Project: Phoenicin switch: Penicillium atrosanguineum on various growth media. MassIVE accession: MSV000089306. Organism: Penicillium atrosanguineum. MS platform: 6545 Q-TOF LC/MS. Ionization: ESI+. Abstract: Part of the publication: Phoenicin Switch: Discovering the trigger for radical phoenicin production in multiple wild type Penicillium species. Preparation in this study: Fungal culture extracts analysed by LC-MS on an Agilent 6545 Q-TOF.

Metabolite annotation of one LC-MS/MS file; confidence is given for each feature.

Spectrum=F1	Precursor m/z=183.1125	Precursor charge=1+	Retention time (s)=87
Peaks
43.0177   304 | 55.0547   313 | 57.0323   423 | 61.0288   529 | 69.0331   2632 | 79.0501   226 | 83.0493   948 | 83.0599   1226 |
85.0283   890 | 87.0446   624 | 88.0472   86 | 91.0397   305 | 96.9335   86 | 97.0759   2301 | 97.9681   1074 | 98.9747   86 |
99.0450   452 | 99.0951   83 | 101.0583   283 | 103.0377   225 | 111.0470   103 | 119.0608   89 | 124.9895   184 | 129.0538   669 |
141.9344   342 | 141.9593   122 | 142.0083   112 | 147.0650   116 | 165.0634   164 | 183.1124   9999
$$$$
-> Composition C9H15N2O2+; not identified further.

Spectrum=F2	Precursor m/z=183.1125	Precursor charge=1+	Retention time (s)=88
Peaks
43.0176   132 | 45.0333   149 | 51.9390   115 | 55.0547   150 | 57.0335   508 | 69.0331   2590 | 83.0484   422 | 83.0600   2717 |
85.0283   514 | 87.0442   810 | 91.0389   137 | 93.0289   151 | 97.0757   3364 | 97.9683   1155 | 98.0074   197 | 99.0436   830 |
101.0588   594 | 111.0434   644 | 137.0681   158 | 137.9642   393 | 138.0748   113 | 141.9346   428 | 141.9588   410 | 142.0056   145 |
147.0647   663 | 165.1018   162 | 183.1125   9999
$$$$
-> Composition C9H15N2O2+; not identified further.

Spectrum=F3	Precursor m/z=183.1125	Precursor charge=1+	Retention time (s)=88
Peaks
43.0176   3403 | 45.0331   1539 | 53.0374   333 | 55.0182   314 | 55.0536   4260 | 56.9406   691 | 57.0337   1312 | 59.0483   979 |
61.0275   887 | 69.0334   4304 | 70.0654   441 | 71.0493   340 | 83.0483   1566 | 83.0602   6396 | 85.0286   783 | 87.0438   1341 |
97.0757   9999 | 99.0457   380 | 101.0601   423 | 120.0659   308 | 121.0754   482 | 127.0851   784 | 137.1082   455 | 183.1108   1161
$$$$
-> Composition C9H15N2O2+; not identified further.

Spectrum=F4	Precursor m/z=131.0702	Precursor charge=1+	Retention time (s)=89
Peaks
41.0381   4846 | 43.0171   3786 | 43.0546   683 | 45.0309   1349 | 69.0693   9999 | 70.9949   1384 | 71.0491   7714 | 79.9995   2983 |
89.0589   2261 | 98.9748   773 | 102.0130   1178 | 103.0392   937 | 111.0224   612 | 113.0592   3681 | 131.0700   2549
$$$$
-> Fragment formulas: 71.0491 C4H7O+, 69.0693 C5H9+, 41.0381 C3H5+. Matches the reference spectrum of Mevalolactone. Formula C6H10O3, ion [M+H]+, structure C1C(=O)OCCC1(C)O. Regioisomers cannot be ruled out by MS2. (Organoheterocyclic compounds / Lactones)

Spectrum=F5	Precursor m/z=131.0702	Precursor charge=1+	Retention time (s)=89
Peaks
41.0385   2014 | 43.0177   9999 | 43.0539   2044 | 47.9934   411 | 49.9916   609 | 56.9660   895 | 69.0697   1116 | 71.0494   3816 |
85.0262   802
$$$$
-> Neutral losses: C4H8O2 (C4H8O2) to 43.0177. Putatively Mevalolactone (C6H10O3, [M+H]+): CC1(O)CCOC(=O)C1. Belongs to Lactones.

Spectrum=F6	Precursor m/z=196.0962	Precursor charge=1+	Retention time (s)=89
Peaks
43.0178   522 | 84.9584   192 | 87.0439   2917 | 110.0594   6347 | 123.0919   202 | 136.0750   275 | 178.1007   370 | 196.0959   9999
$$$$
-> Composition C10H14NO3+; not identified further.
Ranked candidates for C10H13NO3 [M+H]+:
- 4-(2-methyl-6-oxo-1-pyridinyl)butanoic acid, Cc1cccc(=O)n1CCCC(=O)O: 0.07
- 4-(3-methyl-2-oxo-1-pyridinyl)butanoic acid, Cc1cccn(CCCC(=O)O)c1=O: 0.04
- 4-(4-methyl-2-oxo-1-pyridinyl)butanoic acid, Cc1ccn(CCCC(=O)O)c(=O)c1: 0.04
- something else: 0.85

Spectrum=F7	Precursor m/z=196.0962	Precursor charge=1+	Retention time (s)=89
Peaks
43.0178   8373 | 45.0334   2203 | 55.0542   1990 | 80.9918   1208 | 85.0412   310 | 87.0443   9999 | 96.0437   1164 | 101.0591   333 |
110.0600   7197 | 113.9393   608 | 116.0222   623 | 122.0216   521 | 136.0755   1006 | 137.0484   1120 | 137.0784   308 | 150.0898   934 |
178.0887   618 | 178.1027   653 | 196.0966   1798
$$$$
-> Composition C10H14NO3+; not identified further.

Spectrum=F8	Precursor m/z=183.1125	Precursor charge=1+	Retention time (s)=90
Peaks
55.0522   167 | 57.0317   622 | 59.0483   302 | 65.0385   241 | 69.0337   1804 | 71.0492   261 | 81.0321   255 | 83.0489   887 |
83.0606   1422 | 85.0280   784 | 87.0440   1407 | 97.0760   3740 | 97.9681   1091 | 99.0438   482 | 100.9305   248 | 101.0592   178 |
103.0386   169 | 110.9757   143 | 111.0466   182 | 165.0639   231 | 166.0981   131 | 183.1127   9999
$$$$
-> Peaks explained: 97.0760 C5H9N2+, 83.0606 C4H7N2+, 69.0337 C4H5O+. Composition C9H15N2O2+; not identified further.

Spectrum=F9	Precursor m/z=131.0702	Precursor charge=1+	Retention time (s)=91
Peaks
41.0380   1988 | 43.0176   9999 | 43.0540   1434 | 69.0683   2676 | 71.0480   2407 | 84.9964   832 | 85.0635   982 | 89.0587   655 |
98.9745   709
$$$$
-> C6H10O3, seen as [M+H]+. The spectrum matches Mevalolactone, CC1(O)CCOC(=O)C1 (MSI level 2). Isomers are not excluded. Compound class: Organoheterocyclic compounds > Lactones.

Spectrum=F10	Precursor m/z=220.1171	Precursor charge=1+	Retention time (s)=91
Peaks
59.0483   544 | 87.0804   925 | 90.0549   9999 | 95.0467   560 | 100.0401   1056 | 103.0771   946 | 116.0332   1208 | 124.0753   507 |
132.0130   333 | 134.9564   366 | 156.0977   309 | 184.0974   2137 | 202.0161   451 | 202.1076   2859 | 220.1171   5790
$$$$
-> Level 2: pantothenic acid | C9H17NO5 | [M+H]+ | CC(C)(CO)C(O)C(=O)NCCC(=O)O. Class: Organic oxygen compounds > Organooxygen compounds.

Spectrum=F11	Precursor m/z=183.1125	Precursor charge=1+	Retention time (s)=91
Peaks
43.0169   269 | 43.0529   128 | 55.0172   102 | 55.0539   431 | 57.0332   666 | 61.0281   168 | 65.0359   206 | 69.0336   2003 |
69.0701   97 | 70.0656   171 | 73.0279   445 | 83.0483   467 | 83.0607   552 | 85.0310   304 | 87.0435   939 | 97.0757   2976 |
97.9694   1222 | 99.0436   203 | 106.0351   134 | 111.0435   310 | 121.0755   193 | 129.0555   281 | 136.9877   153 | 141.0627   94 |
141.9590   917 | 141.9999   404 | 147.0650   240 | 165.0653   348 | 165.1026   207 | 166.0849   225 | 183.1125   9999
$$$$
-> Fragments: 97.0757 C5H9N2+, 87.0435 C4H7O2+, 83.0607 C4H7N2+, 83.0483 C5H7O+, 69.0336 C4H5O+, 57.0332 C3H5O+. Composition C9H15N2O2+; not identified further.

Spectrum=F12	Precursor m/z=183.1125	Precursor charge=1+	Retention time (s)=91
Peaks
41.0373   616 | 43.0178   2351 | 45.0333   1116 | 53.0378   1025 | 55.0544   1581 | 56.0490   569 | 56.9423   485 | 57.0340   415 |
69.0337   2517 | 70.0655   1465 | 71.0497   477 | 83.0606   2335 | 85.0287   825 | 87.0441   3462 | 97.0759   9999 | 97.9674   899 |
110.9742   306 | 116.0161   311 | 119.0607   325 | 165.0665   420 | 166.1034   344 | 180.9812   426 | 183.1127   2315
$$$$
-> Fragments: 97.0759 C5H9N2+, 87.0441 C4H7O2+. Best ion formula, uncertain: C9H15N2O2+.

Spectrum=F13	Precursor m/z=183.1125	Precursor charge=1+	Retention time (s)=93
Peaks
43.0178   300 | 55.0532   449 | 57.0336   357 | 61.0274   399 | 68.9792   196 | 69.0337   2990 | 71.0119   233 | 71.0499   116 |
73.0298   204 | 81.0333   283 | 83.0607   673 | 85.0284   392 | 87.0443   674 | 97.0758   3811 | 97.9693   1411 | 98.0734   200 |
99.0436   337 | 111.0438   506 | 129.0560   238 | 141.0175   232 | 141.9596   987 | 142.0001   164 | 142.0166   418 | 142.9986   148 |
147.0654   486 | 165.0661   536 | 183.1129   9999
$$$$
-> Fragment formulas: 97.0758 C5H9N2+, 69.0337 C4H5O+. Composition C9H15N2O2+; not identified further.

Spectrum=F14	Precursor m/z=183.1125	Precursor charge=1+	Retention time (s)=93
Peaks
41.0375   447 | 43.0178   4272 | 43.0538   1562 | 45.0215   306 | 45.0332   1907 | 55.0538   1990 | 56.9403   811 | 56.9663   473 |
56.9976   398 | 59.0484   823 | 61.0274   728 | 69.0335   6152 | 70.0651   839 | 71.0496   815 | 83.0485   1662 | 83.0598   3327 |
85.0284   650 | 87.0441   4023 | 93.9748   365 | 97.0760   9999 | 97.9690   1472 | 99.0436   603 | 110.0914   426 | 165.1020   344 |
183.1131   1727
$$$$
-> Peaks explained: 97.0760 C5H9N2+, 87.0441 C4H7O2+, 83.0598 C4H7N2+, 69.0335 C4H5O+, 55.0538 C4H7+, 43.0178 C2H3O+. Composition C9H15N2O2+; not identified further.

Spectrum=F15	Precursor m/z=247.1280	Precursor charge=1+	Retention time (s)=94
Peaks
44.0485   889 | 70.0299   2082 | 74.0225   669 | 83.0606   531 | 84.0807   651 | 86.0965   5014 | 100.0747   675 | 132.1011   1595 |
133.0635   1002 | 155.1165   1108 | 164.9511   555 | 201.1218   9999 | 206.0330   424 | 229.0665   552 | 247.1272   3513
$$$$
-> C10H19N2O5+; most likely C10H18N2O5 as [M+H]+. No structure assigned.
Ranked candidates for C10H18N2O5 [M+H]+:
- beta-Aspartylleucine, CC(C)CC(NC(=O)CC(N)C(=O)O)C(=O)O: 0.43
- Asp-Ile, CCC(C)C(NC(=O)C(N)CC(=O)O)C(=O)O: 0.03
- something else: 0.54

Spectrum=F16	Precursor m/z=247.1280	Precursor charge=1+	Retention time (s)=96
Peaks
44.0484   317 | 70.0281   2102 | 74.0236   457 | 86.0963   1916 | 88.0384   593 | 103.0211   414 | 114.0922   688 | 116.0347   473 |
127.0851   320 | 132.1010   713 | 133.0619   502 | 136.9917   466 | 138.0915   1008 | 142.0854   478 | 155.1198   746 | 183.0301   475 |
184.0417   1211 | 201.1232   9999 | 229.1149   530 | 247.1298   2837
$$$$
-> C10H19N2O5+; most likely C10H18N2O5 as [M+H]+. No structure assigned.
Ranked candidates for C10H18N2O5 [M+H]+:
- beta-Aspartylleucine, CC(C)CC(NC(=O)CC(N)C(=O)O)C(=O)O: 0.43
- Asp-Ile, CCC(C)C(NC(=O)C(N)CC(=O)O)C(=O)O: 0.03
- something else: 0.54

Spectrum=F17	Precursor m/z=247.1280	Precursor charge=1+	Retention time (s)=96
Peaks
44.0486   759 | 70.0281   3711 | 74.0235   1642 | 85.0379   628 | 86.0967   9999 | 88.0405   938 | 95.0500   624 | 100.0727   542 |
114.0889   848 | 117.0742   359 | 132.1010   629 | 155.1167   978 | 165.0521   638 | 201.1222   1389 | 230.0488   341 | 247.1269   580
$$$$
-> C10H19N2O5+; most likely C10H18N2O5 as [M+H]+. No structure assigned.
Ranked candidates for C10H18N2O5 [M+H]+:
- beta-Aspartylleucine, CC(C)CC(NC(=O)CC(N)C(=O)O)C(=O)O: 0.43
- Asp-Ile, CCC(C)C(NC(=O)C(N)CC(=O)O)C(=O)O: 0.03
- something else: 0.54

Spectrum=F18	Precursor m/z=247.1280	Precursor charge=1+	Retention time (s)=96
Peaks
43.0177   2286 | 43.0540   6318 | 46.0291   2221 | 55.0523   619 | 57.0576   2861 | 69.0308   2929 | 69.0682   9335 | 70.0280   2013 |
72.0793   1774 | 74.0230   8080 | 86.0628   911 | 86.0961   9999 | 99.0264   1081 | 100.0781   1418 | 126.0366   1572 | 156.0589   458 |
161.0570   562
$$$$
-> C10H19N2O5+; most likely C10H18N2O5 as [M+H]+. No structure assigned.
Ranked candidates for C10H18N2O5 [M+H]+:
- beta-Aspartylleucine, CC(C)CC(NC(=O)CC(N)C(=O)O)C(=O)O: 0.38
- Leu-Asp, CC(C)CC(N)C(=O)NC(CC(=O)O)C(=O)O: 0.04
- something else: 0.58
